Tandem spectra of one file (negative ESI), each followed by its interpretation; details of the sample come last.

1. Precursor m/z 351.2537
strong (>30%): 307.2639 [C20H35O2-] 87.0438 263.2382 [C18H31O-]
medium (5-30%): 308.2674 279.2328 [C18H31O2-] 289.2540 [C20H33O-] 155.1431 72.0204 71.0125 277.2540 [C19H33O-] 73.0279 139.0759 [C8H11O2-] 271.2448
weak (<5%): 99.0439
ID: C21H35O4-; most likely C21H36O4 as [M-H]-. No structure assigned. (p = 0.94). Energy setting: 27.5.

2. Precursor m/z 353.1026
strong (>30%): 325.1078 [C19H17O5-] 191.0705 353.1029 [C20H17O6- (precursor)]
medium (5-30%): 147.0805 149.0598 295.0243 309.1127 [C19H17O4-] 107.0491 217.0499 326.1110 218.0575 173.0599 175.0390 190.0627
ID: C20H17O6-; most likely C20H18O6 as [M-H]-. No structure assigned. (p = 0.96). Energy setting: 27.5.
Candidates for C20H18O6 [M-H]-, with the chance of each: CC1(C)C=Cc2c(cc(O)c3c2OC(c2ccc(O)cc2)C(O)C3=O)O1: 21%; Phellodensin A, C=C(C)C1Cc2c(cc(O)c3c2OC(c2ccc(O)cc2)C(O)C3=O)O1: 14%; C=C(C)C1Cc2c(cc3c(c2O)C(=O)C(O)C(c2ccc(O)cc2)O3)O1: 8%; none of these: 57%

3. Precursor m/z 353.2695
strong (>30%): 309.2796 [C20H37O2-]
medium (5-30%): 265.2534 [C18H33O-] 310.2834 279.2684 281.2488 [C18H33O2-]
weak (<5%): 69.9492 96.9588 59.0124
ID: The ion is C21H37O4-. (p = 1.00). Energy setting: 27.5.

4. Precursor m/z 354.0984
strong (>30%): 354.0980 [C19H16NO6- (precursor)] 336.0875 [C19H14NO5-] 318.0768 [C19H12NO4-]
medium (5-30%): 265.0378 303.0532 267.1786 278.0457 292.0620 [C17H10NO4-] 308.0923 311.0789 290.0824 [C18H12NO3-] 293.0689 [C17H11NO4-•] 319.0797
weak (<5%): 337.0898
ID: The ion is C19H16NO6-. (p = 0.99). Energy setting: 27.5.

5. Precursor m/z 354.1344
strong (>30%): 354.1343 [C20H20NO5- (precursor)] 254.0454 [C14H8NO4-] 324.0874 [C18H14NO5-] 241.0376 [C13H7NO4-•]
medium (5-30%): 339.1107 [C19H17NO5-•] 266.0454 [C15H8NO4-] 322.1080 [C19H16NO4-] 296.0925 [C17H14NO4-] 267.0528 255.0504 306.0772 [C18H12NO4-] 301.0590 307.0836
weak (<5%): 325.0905
ID: C20H20NO5-; most likely C20H21NO5 as [M-H]-. No structure assigned. (p = 0.99). Energy setting: 27.5.
Candidates for C20H21NO5 [M-H]-, with the chance of each: Marshmine, C=C(C)C(O)Cc1c(OC)cc(O)c2c(=O)c3cccc(O)c3n(C)c12: 32%; COc1cc(O)c2c(=O)c3cccc(O)c3n(C)c2c1CC=C(C)CO (in silico): 4%; none of these: 64%

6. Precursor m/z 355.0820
strong (>30%): 284.0324 [C15H8O6-•] 355.0817 [C19H15O7- (precursor)]
medium (5-30%): 136.9870 65.0019 283.0245 285.0363 227.0343 [C13H7O4-]
weak (<5%): 117.0335 270.0769 135.0440 212.0475 255.0294 163.0026 119.0494
ID: C19H15O7-; most likely C19H16O7 as [M-H]-. No structure assigned. (p = 0.92). Energy setting: 27.5.

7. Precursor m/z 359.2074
strong (>30%): 317.1966 [C16H29O6-] 59.0125 359.2072 [C18H31O7- (precursor)]
medium (5-30%): 299.1862 [C16H27O5-] 143.1067 318.2000 111.0803 109.0647
weak (<5%): 113.0960 57.0332 141.0909 255.1966 [C15H27O3-] 97.0645 172.1098
ID: The ion is C18H31O7-. (p = 0.98). Energy setting: 27.5.

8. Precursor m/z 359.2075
strong (>30%): 317.1966 [C16H29O6-] 59.0125
medium (5-30%): 359.2070 [C18H31O7- (precursor)] 299.1861 [C16H27O5-] 318.2001 143.1067 113.0961 111.0803 71.0489
weak (<5%): 109.0648 255.1968 [C15H27O3-] 123.0804 141.0908 235.1698
ID: The ion is C18H31O7-. (p = 0.98). Energy setting: 27.5.

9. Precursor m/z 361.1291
strong (>30%): 361.1289 [C19H21O7- (precursor)] 217.0137
medium (5-30%): 276.0635 [C14H12O6-•] 173.0234 204.0057 161.0236 205.0133 275.0558 [C14H11O6-] 218.0179 303.0875 [C16H15O6-]
weak (<5%): 189.0187 232.0737 233.0447 233.0085
ID: C19H21O7-; most likely C19H22O7 as [M-H]-. No structure assigned. (p = 0.96). Energy setting: 27.5.
Candidates for C19H22O7 [M-H]-, with the chance of each: CU-CPT22, CCCCCCOC(=O)c1cc(O)c(=O)c2c(O)c(O)c(OC)cc2c1: 30%; azanigerone A, CCC(C)CC(C)C(=O)OC1(C)C(=O)C=C2C=C(C(=O)O)OC=C2C1=O: 27%; none of these: 43%

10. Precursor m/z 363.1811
strong (>30%): 331.1549 [C19H23O5-] 231.1022 [C14H15O3-] 273.1131 [C16H17O4-] 363.1812 [C20H27O6- (precursor)]
medium (5-30%): 205.0865 [C12H13O3-] 245.0818 [C14H13O4-] 188.0473 [C11H8O3-•] 332.1581 87.0440 289.1444 [C17H21O4-] 175.0397 [C10H7O3-] 232.1054 160.0520 305.1391 [C17H21O5-]
ID: C20H27O6-; most likely C20H28O6 as [M-H]-. No structure assigned. (p = 0.98). Energy setting: 27.5.

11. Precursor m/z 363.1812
strong (>30%): 331.1549 [C19H23O5-] 231.1021 [C14H15O3-] 213.0915 [C14H13O2-] 363.1812 [C20H27O6- (precursor)]
medium (5-30%): 273.1133 [C16H17O4-] 187.0393 [C11H7O3-] 229.1228 [C15H17O2-] 245.0813 [C14H13O4-] 205.0858 332.1581 107.0490 187.0752 188.0473 73.0281
ID: C20H27O6-; most likely C20H28O6 as [M-H]-. No structure assigned. (p = 0.98). Energy setting: 27.5.

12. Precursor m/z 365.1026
strong (>30%): 365.1026 [C21H17O6- (precursor)] 350.0792 [C20H14O6-•]
medium (5-30%): 335.0560 [C19H11O6-] 309.0407 [C17H9O6-] 133.0284 321.0765 [C19H13O5-] 322.0842 [C19H14O5-•] 59.0125 333.0767 [C20H13O5-] 349.0717 [C20H13O6-] 291.1964 307.0608 [C18H11O5-]
weak (<5%): 351.0825 173.0599
ID: C21H17O6-; most likely C21H18O6 as [M-H]-. No structure assigned. (p = 0.98). Energy setting: 27.5.

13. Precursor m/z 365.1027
strong (>30%): 365.1026 [C21H17O6- (precursor)] 350.0792 [C20H14O6-•]
medium (5-30%): 335.0561 [C19H11O6-] 309.0402 [C17H9O6-] 322.0835 321.0764 [C19H13O5-] 133.0284 307.0606
weak (<5%): 349.0711 351.0828 333.0761 213.0551 [C13H9O3-] 173.0593 281.0454
ID: C21H17O6-; most likely C21H18O6 as [M-H]-. No structure assigned. (p = 0.98). Energy setting: 27.5.

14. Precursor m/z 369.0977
strong (>30%): 369.0971 [C20H17O7- (precursor)] 297.0402 [C16H9O6-]
medium (5-30%): 295.0245 269.0452 [C15H9O5-] 177.0185 117.0334 178.9977 149.0234 298.0439
weak (<5%): 351.0869 [C20H15O6-] 175.0031 308.0325 159.0442 151.0032
ID: The ion is C20H17O7-. (p = 1.00). Energy setting: 27.5.

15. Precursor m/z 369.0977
strong (>30%): 268.0376 [C15H8O5-•] 369.0977 [C20H17O7- (precursor)]
medium (5-30%): 296.0326 297.0400 [C16H9O6-] 269.0427 240.0422
weak (<5%): 239.0346 177.0186 [C9H5O4-] 117.0335 151.0028 107.0127 211.0396 295.0244
ID: The ion is C20H17O7-. (p = 1.00). Energy setting: 27.5.

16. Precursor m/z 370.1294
strong (>30%): 370.1295 [C20H20NO6- (precursor)] 270.0406 [C14H8NO5-]
medium (5-30%): 257.0327 [C13H7NO5-•] 340.0823 [C18H14NO6-] 355.1059 [C19H17NO6-•] 338.1035 [C19H16NO5-] 282.0403 [C15H8NO5-] 296.0564 [C16H10NO5-] 312.0876 [C17H14NO5-] 281.0331 323.0786
weak (<5%): 285.0636 322.0717 [C18H12NO5-] 271.0467
ID: C20H20NO6-; most likely C20H21NO6 as [M-H]-. No structure assigned. (p = 0.99). Energy setting: 27.5.
Candidates for C20H21NO6 [M-H]-, with the chance of each: COc1c(O)c2c(c3c(=O)c4cccc(O)c4n(C)c13)OC(C)(C)C(O)C2: 21%; COc1c2c(c(O)c3c(=O)c4cccc(O)c4n(C)c13)CC(C(C)(C)O)O2: 7%; none of these: 72%

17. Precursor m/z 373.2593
strong (>30%): 331.2487 [C18H35O5-] 373.2592 [C20H37O6- (precursor)] 59.0125
medium (5-30%): 313.2383 [C18H33O4-] 57.0332 332.2525 85.0646 143.1068 183.1382
weak (<5%): 167.1433 285.2432 [C17H33O3-] 269.2485 253.2169 209.1902
ID: The ion is C20H37O6-. (p = 1.00). Energy setting: 27.5.

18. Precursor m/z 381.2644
strong (>30%): 295.1912 [C17H27O4-] 277.1808 [C17H25O3-]
medium (5-30%): 279.1964 [C17H27O3-] 363.2538 [C22H35O4-] 245.0815 296.1949 381.2647 [C22H37O5- (precursor)] 278.1844
weak (<5%): 59.0125 170.0574 199.1335 364.2566 251.2017 280.1991
ID: C22H37O5-; most likely C22H38O5 as [M-H]-. No structure assigned. (p = 0.99). Energy setting: 27.5.

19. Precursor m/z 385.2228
strong (>30%): 267.1964 [C16H27O3-] 293.1758 [C17H25O4-] 385.2229 [C20H33O7- (precursor)]
medium (5-30%): 311.1867 [C17H27O5-] 275.1648 [C17H23O3-] 249.1856 [C16H25O2-] 268.2000 294.1791 367.2119 59.0125 85.0282
weak (<5%): 167.1430 69.9369 91.0387
ID: The ion is C20H33O7-. (p = 1.00). Energy setting: 27.5.

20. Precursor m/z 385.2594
strong (>30%): 311.2225 [C18H31O4-]
medium (5-30%): 211.1332 293.2121 [C18H29O3-] 59.0125 91.0388 85.0281 312.2253 197.1173 129.0911
weak (<5%): 181.1222 199.1338 [C11H19O3-] 169.1219 385.2576 [C21H37O6- (precursor)] 113.0960
ID: The ion is C21H37O6-. (p = 1.00). Energy setting: 27.5.

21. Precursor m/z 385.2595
strong (>30%): 311.2226 [C18H31O4-]
medium (5-30%): 211.1334 [C12H19O3-] 293.2116 [C18H29O3-] 59.0125 197.1177 [C11H17O3-] 91.0389 85.0282 312.2260 129.0910 271.0482
weak (<5%): 385.2579 [C21H37O6- (precursor)] 89.0233 181.1231 272.0566
ID: The ion is C21H37O6-. (p = 1.00). Energy setting: 27.5.

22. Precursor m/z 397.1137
strong (>30%): 173.0446 [C8H10FOS-]
medium (5-30%): 93.0333 [C4H3N3-•] 223.0606 [C12H12FOS-] 149.0234 164.0469 [C7H6N3O2-] 137.0234
weak (<5%): 111.0440 85.0281 155.0341 [C8H8FS-] 67.0175 174.0478 59.0125 71.0126 121.0284
ID: Level 4: C20H19FN4O2S | [M-H]-. Energy setting: 27.5.

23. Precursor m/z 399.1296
strong (>30%): 121.0284 [C5H3N3O-•] 135.0441 [C6H5N3O-•] 399.1292 [C20H20FN4O2S- (precursor)]
medium (5-30%): 59.0125 71.0125 163.0392 [C7H5N3O2-•]
weak (<5%): 136.0473 101.0232 122.0317 89.0231 85.0282 223.0608 113.0233
ID: Best formula C20H21FN4O2S as [M-H]-; not identified further. Energy setting: 27.5.

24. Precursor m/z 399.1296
strong (>30%): 121.0284 [C5H3N3O-•] 135.0441 [C6H5N3O-•] 399.1293 [C20H20FN4O2S- (precursor)]
medium (5-30%): 59.0125 71.0125 163.0392 [C7H5N3O2-•]
weak (<5%): 122.0317 223.0616 89.0232 136.0476 101.0231 113.0233
ID: Ion C20H20FN4O2S-; neutral C20H21FN4O2S, RDBE 12; structure open. Energy setting: 27.5.

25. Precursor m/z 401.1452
strong (>30%): 121.0284 [C5H3N3O-•]
medium (5-30%): 135.0441 [C6H5N3O-•] 59.0125 135.0652 [C6H12FS-]
weak (<5%): 71.0125 122.0319 197.0446 401.1418 [C20H22FN4O2S- (precursor)] 182.0210
ID: Level 4: C20H23FN4O2S | [M-H]-. Energy setting: 27.5.

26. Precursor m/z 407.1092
strong (>30%): 313.0830 [C16H13N2O5-] 287.1036 [C15H15N2O4-] 407.1096 [C18H19N2O9- (precursor)] 331.0937 [C16H15N2O6-] 259.0724 [C13H11N2O4-] 59.0125
medium (5-30%): 271.0722 [C14H11N2O4-] 243.0408 [C12H7N2O4-] 375.0829 [C17H15N2O8-] 257.0566 [C13H9N2O4-] 244.0481 231.0769 [C12H11N2O3-] 244.0985 [C14H14NO3-] 291.0983 [C14H15N2O5-]
ID: C18H19N2O9-; most likely C18H20N2O9 as [M-H]-. No structure assigned. (p = 0.93). Energy setting: 27.5.

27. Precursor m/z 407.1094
strong (>30%): 313.0829 [C16H13N2O5-] 287.1037 [C15H15N2O4-] 59.0125 259.0722 [C13H11N2O4-] 407.1092 [C18H19N2O9- (precursor)] 331.0933 [C16H15N2O6-]
medium (5-30%): 271.0722 [C14H11N2O4-] 243.0409 [C12H7N2O4-] 257.0568 [C13H9N2O4-] 375.0832 [C17H15N2O8-] 244.0478 231.0776 [C12H11N2O3-] 244.0987 [C14H14NO3-] 291.0984 [C14H15N2O5-]
ID: C18H19N2O9-; most likely C18H20N2O9 as [M-H]-. No structure assigned. (p = 0.93). Energy setting: 27.5.

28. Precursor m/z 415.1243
strong (>30%): 59.0125
medium (5-30%): 71.0125 113.0233 [C3H3N3O2-•] 151.0393 85.0282 101.0231 89.0231
weak (<5%): 73.0281 95.0128 161.0447 83.0124 253.0700 121.0281
ID: Formula only (level 4): C20H21FN4O3S, [M-H]-. Energy setting: 27.5.

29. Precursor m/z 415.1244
strong (>30%): 415.1243 [C20H20FN4O3S- (precursor)] 167.0341 [C9H8FS-] 209.0448 [C11H10FOS-] 123.0441 [C5H5N3O-•]
medium (5-30%): 103.0389 265.0928 [C12H14FN4S-] 269.0663 [C13H14FO3S-] 85.0281 166.0263 [C6H4N3O3-] 59.0124 181.0498 [C10H10FS-] 152.0103 194.0209 [C10H7FOS-•] 71.0126
ID: Formula only (level 4): C20H21FN4O3S, [M-H]-. Energy setting: 27.5.

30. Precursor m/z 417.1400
strong (>30%): 121.0284 [C5H3N3O-•] 135.0441 [C6H5N3O-•]
medium (5-30%): 59.0125 71.0125 295.1031 151.0603 [C6H12FOS-] 101.0231
weak (<5%): 161.0446 [C7H10FOS-] 417.1378 [C20H22FN4O3S- (precursor)] 163.0392 85.0283 122.0316 89.0232 153.0182
ID: Ion C20H22FN4O3S-; neutral C20H23FN4O3S, RDBE 11; structure open. Energy setting: 27.5.

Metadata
Organism listed for the study: Citrus trifoliata
Instrument: Q Exactive
Data set: Reference metabolome of Citrus trifoliata, several tissues, redundant spectra removed
